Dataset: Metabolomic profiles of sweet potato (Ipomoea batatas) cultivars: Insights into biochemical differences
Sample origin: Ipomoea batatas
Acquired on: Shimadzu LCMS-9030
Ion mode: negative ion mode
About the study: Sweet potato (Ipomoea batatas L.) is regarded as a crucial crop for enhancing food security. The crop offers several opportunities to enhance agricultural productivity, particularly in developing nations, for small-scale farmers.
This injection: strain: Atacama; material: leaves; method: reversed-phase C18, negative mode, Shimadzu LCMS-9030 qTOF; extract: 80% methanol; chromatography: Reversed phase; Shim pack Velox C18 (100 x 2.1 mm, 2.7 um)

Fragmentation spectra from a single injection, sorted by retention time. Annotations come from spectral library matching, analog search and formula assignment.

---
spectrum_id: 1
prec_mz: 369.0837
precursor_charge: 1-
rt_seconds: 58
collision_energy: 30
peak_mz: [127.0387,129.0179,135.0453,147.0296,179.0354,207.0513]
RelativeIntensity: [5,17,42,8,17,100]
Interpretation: Likely formula C16H18O10 ([M-H]-, ion C16H17O10-).
Candidates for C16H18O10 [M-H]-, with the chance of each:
O=C(C=Cc1ccc(O)c(O)c1)OC1CC(O)(C(=O)O)C(O)C(O)C1O 13%
O=C(C=Cc1ccc(O)c(O)c1)OC1C(O)C(O)CC(O)(C(=O)O)C1O (in silico) 6%
none of these 81%
Fragment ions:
207.0513 = C7H11O7-
179.0354 = C9H7O4-
147.0296 = C5H7O5-
135.0453 = C8H7O2-

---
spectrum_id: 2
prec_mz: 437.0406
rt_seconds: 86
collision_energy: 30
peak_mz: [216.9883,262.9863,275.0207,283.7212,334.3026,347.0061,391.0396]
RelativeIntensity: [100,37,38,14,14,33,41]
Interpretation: Not annotated.

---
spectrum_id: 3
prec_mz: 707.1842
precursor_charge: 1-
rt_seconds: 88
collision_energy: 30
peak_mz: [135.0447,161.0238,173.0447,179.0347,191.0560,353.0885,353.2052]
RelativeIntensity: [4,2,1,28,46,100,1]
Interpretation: Ion formula C32H35O18-; adduct and structure open.
Fragment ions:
353.0885 = C16H17O9-
191.0560 = C7H11O6-
179.0347 = C9H7O4-
135.0447 = C8H7O2-

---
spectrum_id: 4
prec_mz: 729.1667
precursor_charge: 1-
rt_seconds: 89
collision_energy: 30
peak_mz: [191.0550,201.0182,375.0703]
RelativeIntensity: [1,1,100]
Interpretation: Ion formula C32H34NaO18-; adduct and structure open. Another ion of the same compound would help confirm this.

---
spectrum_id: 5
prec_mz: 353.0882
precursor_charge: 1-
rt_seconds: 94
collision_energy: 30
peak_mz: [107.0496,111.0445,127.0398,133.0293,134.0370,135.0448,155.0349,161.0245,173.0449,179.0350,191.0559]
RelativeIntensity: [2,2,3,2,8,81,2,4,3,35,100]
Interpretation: C16H18O9, seen as [M-H]-. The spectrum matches Chlorogenic Acid, O=C(C=Cc1ccc(O)c(O)c1)OC1CC(O)(C(=O)O)CC(O)C1O (MSI level 2). Belongs to Organic oxygen compounds / Organooxygen compounds.
Fragment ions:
191.0559 = C7H11O6- quinate
179.0350 = C9H7O4- caffeate
173.0449 = C7H9O5- (*C1CC(O)(C(=O)O)CC(O)C1O)
161.0245 = C9H5O3- (*C(=O)C=Cc1ccc(O)c(O)c1)
155.0349 = C7H7O4-
135.0448 = C8H7O2- (*C=Cc1ccc(O)c(O)c1)
133.0293 = C8H5O2- (*C=Cc1ccc(O)c(O)c1)
127.0398 = C6H7O3-
111.0445 = C6H7O2-
107.0496 = C7H7O-

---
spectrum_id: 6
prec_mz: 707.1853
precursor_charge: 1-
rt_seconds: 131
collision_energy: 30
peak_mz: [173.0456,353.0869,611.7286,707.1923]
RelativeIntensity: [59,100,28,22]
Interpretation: Ion formula C32H35O18-; adduct and structure open.
Fragment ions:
353.0869 = C16H17O9-
173.0456 = C7H9O5-

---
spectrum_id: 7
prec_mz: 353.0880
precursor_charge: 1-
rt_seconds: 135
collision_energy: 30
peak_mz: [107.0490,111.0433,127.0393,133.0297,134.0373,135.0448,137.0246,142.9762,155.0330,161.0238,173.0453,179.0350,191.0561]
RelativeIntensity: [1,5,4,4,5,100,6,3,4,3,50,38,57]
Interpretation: Ion formula C16H17O9-; adduct and structure open. Class: Cinnamic acids and derivatives.
Fragment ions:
191.0561 = C7H11O6-
179.0350 = C9H7O4-
173.0453 = C7H9O5-
137.0246 = C7H5O3-
135.0448 = C8H7O2-
127.0393 = C6H7O3-

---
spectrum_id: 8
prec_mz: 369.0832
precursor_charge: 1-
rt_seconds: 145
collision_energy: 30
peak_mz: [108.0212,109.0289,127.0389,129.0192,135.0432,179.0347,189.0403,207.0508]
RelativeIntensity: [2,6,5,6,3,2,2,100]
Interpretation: Likely formula C16H18O10 ([M-H]-, ion C16H17O10-).
Candidates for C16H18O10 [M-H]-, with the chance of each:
O=C(C=Cc1ccc(O)c(O)c1)OC1CC(O)(C(=O)O)C(O)C(O)C1O 13%
O=C(C=Cc1ccc(O)c(O)c1)OC1C(O)C(O)CC(O)(C(=O)O)C1O (in silico) 6%
none of these 81%
Fragment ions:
207.0508 = C7H11O7-
129.0192 = C5H5O4-
109.0289 = C6H5O2-
